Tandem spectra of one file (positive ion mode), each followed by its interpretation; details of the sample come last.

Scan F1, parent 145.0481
strong (>30%): 85.027 [C4H5O2+] 97.028 [C5H5O2+] 127.038 [C6H7O3+] 145.048 [C6H9O4+ (precursor)]
medium (5-30%): 81.034 [C5H5O+] 83.051 84.957 86.027 99.042 109.028 [C6H5O2+]
Result: Composition C6H9O4+; not identified further. Estimated probability 1.00. It comes off at 0.6 min.

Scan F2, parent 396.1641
strong (>30%): 234.111 [C13H16NO3+] 396.164 [C19H26NO8+ (precursor)]
medium (5-30%): 175.062 189.076 [C8H13O5+] 190.084 [C11H12NO2+] 235.114
weak (<5%): 216.100 232.093 394.144
Result: C19H26NO8+; most likely C19H25NO8 as [M+H]+. No structure assigned. Estimated probability 0.90. It comes off at 1.3 min.
Possible structures for C19H25NO8 [M+H]+ (probability): CC(O)Cc1cc(=O)c2cc(OC3OC(CO)C(O)C(O)C3O)ccc2n1C (in silico): 12%; not listed: 88%

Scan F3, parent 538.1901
strong (>30%): 152.071 [C8H10NO2+] 175.038 [C10H7O3+] 207.064 [C11H11O4+] 518.205 536.210 538.191 [C25H32NO12+ (precursor)]
medium (5-30%): 150.090 [C9H12NO+] 177.053 201.053 [C12H9O3+] 355.115 [C20H19O6+]
Result: C25H32NO12+; most likely C25H31NO12 as [M+H]+. No structure assigned. Estimated probability 0.96. It comes off at 2.2 min.
Possible structures for C25H31NO12 [M+H]+ (probability): COc1cc(C=CC(=O)OCC2OC(OCc3cnc(C)c(O)c3CO)C(O)C(O)C2O)cc(OC)c1O (in silico): 18%; not listed: 82%

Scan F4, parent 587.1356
strong (>30%): 587.137 [C26H28NaO14+ (precursor)]
medium (5-30%): 209.080 335.049 387.038 [C18H11O10+] 405.046 [C18H13O11+] 437.082 455.095 [C21H20NaO10+] 584.127 584.624 585.126
Result: C26H28NaO14+; most likely C26H28O14 as [M+Na]+. No structure assigned. Estimated probability 0.96. It comes off at 2.4 min.

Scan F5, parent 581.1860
strong (>30%): 207.064 [C11H11O4+] 273.074 [C15H13O5+]
medium (5-30%): 127.034 147.062 385.122 401.126 [C14H25O13+] 435.125 [C21H23O10+] 518.179 563.246 578.283
Result: Composition C27H33O14+; not identified further. Estimated probability 0.92. It comes off at 2.7 min.

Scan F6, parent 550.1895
strong (>30%): 205.048 [C11H9O4+] 207.064 [C11H11O4+]
medium (5-30%): 175.037 177.051 179.068 206.051 306.097 [C15H16NO6+] 352.100 355.120 385.129 [C21H21O7+]
Result: Composition C26H32NO12+; not identified further. Estimated probability 0.98. It comes off at 2.7 min.

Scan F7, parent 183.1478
strong (>30%): 156.137 [C9H18NO+] 183.148 [C10H19N2O+ (precursor)]
medium (5-30%): 157.140
weak (<5%): 159.965
Result: C10H19N2O+; most likely C10H18N2O as [M+H]+. No structure assigned. Estimated probability 0.99. It comes off at 2.9 min.

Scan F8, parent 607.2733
strong (>30%): 405.203 423.222 [C19H35O10+] 441.228 [C26H33O6+] 445.220 [C25H33O7+] 451.209 459.239 469.222 [C27H33O7+] 487.232 [C27H35O8+] 547.254 [C29H39O10+]
medium (5-30%): 442.229
Result: C31H43O12+; most likely C31H42O12 as [M+H]+. No structure assigned. Estimated probability 0.93. It comes off at 3.8 min.

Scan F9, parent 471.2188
strong (>30%): 471.220 [C21H36NaO10+ (precursor)]
medium (5-30%): 227.087 [C18H11+] 245.138 [C12H21O5+] 267.119 [C12H20NaO5+]
weak (<5%): 111.042 [C4H8NaO2+] 129.056 178.058 228.087 268.121 339.655
Result: C21H36NaO10+; most likely C21H36O10 as [M+Na]+. No structure assigned. Estimated probability 0.95. It comes off at 4.2 min.

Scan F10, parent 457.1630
strong (>30%): 229.084 [C14H13O3+]
medium (5-30%): 175.037 230.089 455.126
weak (<5%): 187.038 [C11H7O3+] 425.083
Result: Composition C28H25O6+; not identified further. Another ion of the same compound would help confirm this. Estimated probability 0.91. It comes off at 5.5 min.

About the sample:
Sample origin: Citrus sinensis
Instrument: maXis 4G
Preparation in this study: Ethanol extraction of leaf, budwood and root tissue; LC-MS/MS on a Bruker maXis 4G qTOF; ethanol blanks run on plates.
Disease rating: 3
Setting: orchard grove
Strain: Temple scion
Material: Roots
Extract: ethanol
Genotype: rootstock Cleopatra Mandarin
Title: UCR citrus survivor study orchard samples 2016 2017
